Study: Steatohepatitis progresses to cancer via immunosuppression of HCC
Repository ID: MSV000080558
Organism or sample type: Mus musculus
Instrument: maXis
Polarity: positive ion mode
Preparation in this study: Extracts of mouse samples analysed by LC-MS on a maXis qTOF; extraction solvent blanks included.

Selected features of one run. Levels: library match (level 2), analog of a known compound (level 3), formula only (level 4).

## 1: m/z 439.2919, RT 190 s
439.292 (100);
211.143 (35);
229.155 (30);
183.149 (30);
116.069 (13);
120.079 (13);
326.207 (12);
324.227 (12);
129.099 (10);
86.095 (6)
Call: C22H39N4O5+; most likely C22H38N4O5 as [M+H]+. No structure assigned. Confidence 0.95.
Structure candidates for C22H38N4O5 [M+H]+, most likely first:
CCC(C)C(N)C(=O)N1CCCC1C(=O)NC(CC(C)C)C(=O)N1CCCC1C(=O)O (in silico) (7%)
CC(C)CC(N)C(=O)N1CCCC1C(=O)NC(CC(C)C)C(=O)N1CCCC1C(=O)O (in silico) (6%)
CCC(C)C(NC(=O)C1CCCN1C(=O)C(N)CC(C)C)C(=O)N1CCCC1C(=O)O (in silico) (4%)
something else (83%)
Peak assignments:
439.292 = precursor
326.207 = C16H28N3O4+
324.227 = C17H30N3O3+
229.155 = C11H21N2O3+
211.143 = C11H19N2O2+
183.149 = C10H19N2O+
120.079 = C8H10N+

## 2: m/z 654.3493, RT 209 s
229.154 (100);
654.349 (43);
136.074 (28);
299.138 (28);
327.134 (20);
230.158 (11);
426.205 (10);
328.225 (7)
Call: C34H48N5O8+; most likely C34H47N5O8 as [M+H]+. No structure assigned. Confidence 0.96.
Structure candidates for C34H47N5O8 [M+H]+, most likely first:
CC(C)CC(NC(=O)C1CCCN1C(=O)C(NC(=O)C(Cc1ccc(O)cc1)NC(=O)C(N)Cc1ccc(O)cc1)C(C)C)C(=O)O (18%)
CCC(C)C(NC(=O)C1CCCN1C(=O)C(NC(=O)C(Cc1ccc(O)cc1)NC(=O)C(N)Cc1ccc(O)cc1)C(C)C)C(=O)O (in silico) (3%)
something else (79%)
Peak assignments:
654.349 = precursor
327.134 = C18H19N2O4+
299.138 = C17H19N2O3+
229.154 = C11H21N2O3+
136.074 = C6H8N4+•

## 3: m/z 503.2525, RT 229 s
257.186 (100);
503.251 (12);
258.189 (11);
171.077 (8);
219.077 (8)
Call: Ion formula C22H39N4O7S+; adduct and structure open. Likely class: Polypeptides. Confidence 0.95.
Peak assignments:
503.251 = precursor
257.186 = C13H25N2O3+

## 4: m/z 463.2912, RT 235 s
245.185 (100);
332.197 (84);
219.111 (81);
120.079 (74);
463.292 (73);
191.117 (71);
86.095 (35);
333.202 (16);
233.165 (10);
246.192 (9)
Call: C24H39N4O5+; most likely C24H38N4O5 as [M+H]+. No structure assigned. Likely class: Polypeptides. Confidence 0.96.
Structure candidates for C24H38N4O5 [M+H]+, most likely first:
CC(C)CC(NC(=O)C(CC(C)C)NC(=O)C(Cc1ccccc1)NC(=O)C(C)N)C(=O)O (in silico) (14%)
CCC(C)C(NC(=O)C(CC(C)C)NC(=O)C(Cc1ccccc1)NC(=O)C(C)N)C(=O)O (in silico) (4%)
something else (82%)
Peak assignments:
463.292 = precursor
332.197 = C18H26N3O3+
245.185 = C12H25N2O3+
233.165 = C14H21N2O+
219.111 = C12H15N2O2+
191.117 = C11H15N2O+

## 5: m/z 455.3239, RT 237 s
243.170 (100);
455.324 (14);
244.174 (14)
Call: Ion formula C23H43N4O5+; adduct and structure open. Likely class: Polypeptides. Confidence 0.99.
Peak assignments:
455.324 = precursor
243.170 = C12H23N2O3+

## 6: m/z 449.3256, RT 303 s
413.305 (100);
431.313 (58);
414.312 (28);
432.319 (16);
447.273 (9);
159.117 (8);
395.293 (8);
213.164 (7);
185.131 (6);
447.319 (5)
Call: Ion formula C27H45O5+; adduct and structure open. Confidence 0.99.
Peak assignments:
431.313 = C27H43O4+
414.312 = C27H42O3+•
413.305 = C27H41O3+
395.293 = C27H39O2+
213.164 = C16H21+
185.131 = C14H17+
159.117 = C12H15+

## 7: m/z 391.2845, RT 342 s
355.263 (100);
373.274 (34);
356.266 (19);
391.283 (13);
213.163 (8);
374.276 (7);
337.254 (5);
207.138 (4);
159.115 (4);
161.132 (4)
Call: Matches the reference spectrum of cholic acid. Formula C24H40O5, ion [M+H-H2O]+, structure CC(CCC(=O)O)C1CCC2C3C(O)CC4CC(O)CCC4(C)C3CC(O)C12C. The isomer CC(CCC(=O)O)C1CCC2(O)C3C(O)CC4CC(O)CCC4(C)C3CCC12C fits about as well. Class: Lipids and lipid-like molecules / Steroids and steroid derivatives.
Peak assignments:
391.283 = precursor
373.274 = C24H37O3+
355.263 = C24H35O2+
213.163 = C16H21+
207.138 = C13H19O2+
161.132 = C12H17+
159.115 = C12H15+

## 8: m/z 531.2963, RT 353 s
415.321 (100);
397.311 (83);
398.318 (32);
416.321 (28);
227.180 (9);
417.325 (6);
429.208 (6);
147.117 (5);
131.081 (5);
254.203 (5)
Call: Ion formula C27H47O8S+; adduct and structure open. Confidence 0.98.
Structure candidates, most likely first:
5beta-scymnol sulfate, CC(CCC(O)C(CO)COS(=O)(=O)O)C1CCC2C3C(O)CC4CC(O)CCC4(C)C3CC(O)C12C as [M+H-H2O]+ (19%)
CC(CCCC(C)C1CCC2C3C(O)CC4CC(OS(=O)(=O)O)CCC4(C)C3CC(O)C12C)C(=O)O as [M+H]+ (in silico) (3%)
something else (78%)
Peak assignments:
429.208 = C25H33O4S+
415.321 = C24H47O3S+
397.311 = C24H45O2S+
147.117 = C11H15+

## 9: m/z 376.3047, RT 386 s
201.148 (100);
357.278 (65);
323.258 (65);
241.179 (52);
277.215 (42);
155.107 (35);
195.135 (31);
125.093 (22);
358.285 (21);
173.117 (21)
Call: C20H42NO5+; most likely C20H38O5 as [M+NH4]+. No structure assigned. Confidence 0.94.
Peak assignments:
323.258 = C20H35O3+
277.215 = C18H29O2+
201.148 = C11H21O3+
173.117 = C9H17O3+
155.107 = C9H15O2+

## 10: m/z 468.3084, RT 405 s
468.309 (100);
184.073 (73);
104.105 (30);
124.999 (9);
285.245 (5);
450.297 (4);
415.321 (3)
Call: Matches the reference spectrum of LPC 14:0: C22H46NO7P, ion [M+H]+. Class: lysophosphatidylcholine.
Peak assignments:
468.309 = precursor
450.297 = C22H45NO6P+
184.073 = C5H15NO4P+
124.999 = C2H6O4P+

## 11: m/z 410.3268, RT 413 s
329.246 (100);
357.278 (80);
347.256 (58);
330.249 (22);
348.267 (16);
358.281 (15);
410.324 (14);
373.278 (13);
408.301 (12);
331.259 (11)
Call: Ion formula C24H44NO4+; adduct and structure open. Confidence 0.99.
Structure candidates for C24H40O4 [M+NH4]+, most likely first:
Hyodeoxycholic acid, CC(CCC(=O)O)C1CCC2C3CC(O)C4CC(O)CCC4(C)C3CCC12C (10%)
ChenoDeoxyCholic acid, CC(CCC(=O)O)C1CCC2C3C(O)CC4CC(O)CCC4(C)C3CCC12C (4%)
Isodeoxycholic acid, CC(CCC(=O)O)C1CCC2C3C(O)CC4CCCCC4(C)C3CC(O)C12C (3%)
something else (83%)
Peak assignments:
410.324 = precursor
357.278 = C24H37O2+
347.256 = C22H35O3+
329.246 = C22H33O2+

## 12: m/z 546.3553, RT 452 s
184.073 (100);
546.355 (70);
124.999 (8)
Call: Ion formula C28H53NO7P+; adduct and structure open. Likely class: Glycerophospholipids. Confidence 0.99.
Peak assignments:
546.355 = precursor
184.073 = C5H15NO4P+
124.999 = C2H6O4P+

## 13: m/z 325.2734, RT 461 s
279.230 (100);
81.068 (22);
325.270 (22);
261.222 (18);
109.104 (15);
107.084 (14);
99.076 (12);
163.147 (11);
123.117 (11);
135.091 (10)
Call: Ion formula C20H37O3+; adduct and structure open. Confidence 0.95.
Peak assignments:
325.270 = precursor
279.230 = C18H31O2+
163.147 = C12H19+
123.117 = C9H15+

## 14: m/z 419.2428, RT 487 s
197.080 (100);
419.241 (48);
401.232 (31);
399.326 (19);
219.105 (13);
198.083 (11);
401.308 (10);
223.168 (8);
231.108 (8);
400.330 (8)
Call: Ion formula C24H35O6+; adduct and structure open. Confidence 0.99.
Structure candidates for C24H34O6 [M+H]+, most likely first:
Mexrenoic acid, COC(=O)C1CC2=CC(=O)CCC2(C)C2CCC3(C)C(CCC3(O)CCC(=O)O)C12 (10%)
something else (90%)
Peak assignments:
419.241 = precursor
401.232 = C24H33O5+
223.168 = C14H23O2+
197.080 = C10H13O4+

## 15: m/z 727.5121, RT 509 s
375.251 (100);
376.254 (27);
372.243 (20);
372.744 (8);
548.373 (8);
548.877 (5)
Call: Ion formula C42H72NaO8+; adduct and structure open. Confidence 0.96.

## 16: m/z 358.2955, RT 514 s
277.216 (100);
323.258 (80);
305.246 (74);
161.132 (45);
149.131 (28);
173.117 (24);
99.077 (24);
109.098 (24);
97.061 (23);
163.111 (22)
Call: C20H40NO4+; most likely C20H36O4 as [M+NH4]+. No structure assigned. Confidence 0.92.
Peak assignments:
323.258 = C20H35O3+
305.246 = C20H33O2+
277.216 = C18H29O2+
173.117 = C9H17O3+
163.111 = C11H15O+
161.132 = C12H17+
149.131 = C11H17+

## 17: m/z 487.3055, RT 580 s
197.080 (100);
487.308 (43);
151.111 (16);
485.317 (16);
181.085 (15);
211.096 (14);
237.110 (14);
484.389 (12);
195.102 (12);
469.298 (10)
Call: Ion formula C29H43O6+; adduct and structure open. Confidence 0.98.
Peak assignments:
487.308 = precursor
211.096 = C11H15O4+
197.080 = C10H13O4+
181.085 = C10H13O3+
151.111 = C10H15O+

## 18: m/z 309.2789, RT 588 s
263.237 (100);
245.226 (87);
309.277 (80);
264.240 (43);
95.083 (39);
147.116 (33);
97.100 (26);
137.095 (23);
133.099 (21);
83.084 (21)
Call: Ion formula C20H37O2+; adduct and structure open. Confidence 0.99.
Peak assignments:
309.277 = precursor
263.237 = C18H31O+
245.226 = C18H29+
147.116 = C11H15+
137.095 = C9H13O+
97.100 = C7H13+

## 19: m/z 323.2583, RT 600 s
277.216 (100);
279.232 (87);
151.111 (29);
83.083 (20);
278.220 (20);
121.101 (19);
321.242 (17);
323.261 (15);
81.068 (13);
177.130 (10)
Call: Ion formula C20H35O3+; adduct and structure open. Confidence 0.98.
Peak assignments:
323.261 = precursor
279.232 = C18H31O2+
277.216 = C18H29O2+
151.111 = C10H15O+
121.101 = C9H13+
